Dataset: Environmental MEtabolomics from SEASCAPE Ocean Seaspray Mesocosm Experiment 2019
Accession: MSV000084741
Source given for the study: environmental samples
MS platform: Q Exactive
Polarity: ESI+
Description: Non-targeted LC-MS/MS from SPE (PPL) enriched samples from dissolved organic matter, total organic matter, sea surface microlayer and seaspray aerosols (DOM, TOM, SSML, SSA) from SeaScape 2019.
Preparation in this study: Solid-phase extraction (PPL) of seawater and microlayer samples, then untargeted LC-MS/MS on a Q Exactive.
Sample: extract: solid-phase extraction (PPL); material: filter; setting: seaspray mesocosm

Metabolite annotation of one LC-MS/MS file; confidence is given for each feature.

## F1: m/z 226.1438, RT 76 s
65.9694	10
73.9209	10
74.0306	10
83.0847	22 C6H11+ (C6H9NO3 lost)
99.0984	10
107.0844	10 C8H11+ (C4H9NO3 lost)
124.0752	18 C7H10NO+ (C5H10O2 lost)
136.0324	14
140.1057	28 C8H14NO+ (C4H6O2 lost)
141.9527	10
152.0694	19 C8H10NO2+ (C4H10O lost)
156.1015	17 C8H14NO2+ (C4H6O lost)
179.9927	22
180.1384	53 C11H18NO+ (CH2O2 lost)
182.9933	10
190.1230	65 C12H16NO+ (2 H2O lost)
194.1163	15 C11H16NO2+ (CH4O lost)
202.9228	11
203.0848	15
207.9877	16
208.1332	190 C12H18NO2+ (H2O lost)
226.1438	999 precursor
Annotation: Composition C12H20NO3+; not identified further. (p = 0.98)

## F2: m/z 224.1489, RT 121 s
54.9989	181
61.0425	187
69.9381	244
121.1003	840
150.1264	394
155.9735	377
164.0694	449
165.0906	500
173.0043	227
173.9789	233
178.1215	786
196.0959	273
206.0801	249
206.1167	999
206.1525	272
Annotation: No annotation.

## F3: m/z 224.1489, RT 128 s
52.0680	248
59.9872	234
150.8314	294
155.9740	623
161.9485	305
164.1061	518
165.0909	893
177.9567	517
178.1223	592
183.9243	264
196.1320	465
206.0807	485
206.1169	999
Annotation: Unassigned.

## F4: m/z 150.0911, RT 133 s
91.0531	10 C7H7+ (C2H5NO lost)
92.0491	27 C6H6N+ (C3H6O lost)
105.0695	80 C8H9+ (CH3NO lost)
110.0598	16 C6H8NO+ (C3H4 lost)
122.0317	18
122.0585	6
122.0953	9 C8H12N+ (CO lost)
150.0911	999 precursor
Annotation: Composition C9H12NO+; not identified further. (p = 1.00)

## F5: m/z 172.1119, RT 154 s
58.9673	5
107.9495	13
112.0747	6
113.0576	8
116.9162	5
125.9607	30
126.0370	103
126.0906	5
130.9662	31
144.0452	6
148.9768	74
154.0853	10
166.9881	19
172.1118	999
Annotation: No confident match or formula.

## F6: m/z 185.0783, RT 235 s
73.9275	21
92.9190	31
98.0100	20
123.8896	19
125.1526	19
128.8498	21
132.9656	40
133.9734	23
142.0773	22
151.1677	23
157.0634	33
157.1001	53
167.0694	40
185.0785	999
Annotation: Unassigned.

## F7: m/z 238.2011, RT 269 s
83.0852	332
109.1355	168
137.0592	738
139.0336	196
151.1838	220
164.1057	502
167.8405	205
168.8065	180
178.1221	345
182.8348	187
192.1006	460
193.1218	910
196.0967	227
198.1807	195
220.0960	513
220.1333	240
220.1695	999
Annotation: Unknown.

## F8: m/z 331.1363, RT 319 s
129.0519	26 C4H10NaO3+
155.0674	7
197.0777	8
207.0625	14
227.0522	54 C8H12NaO6+ (C5H12O2 lost)
245.0628	210 C8H14NaO7+ (C5H10O lost)
263.1508	8
273.0942	31 C10H18NaO7+ (C3H6O lost)
331.1363	999 precursor
Annotation: Ion C13H24NaO8+, likely [M+Na]+ of C13H24O8; structure open. (p = 0.96)
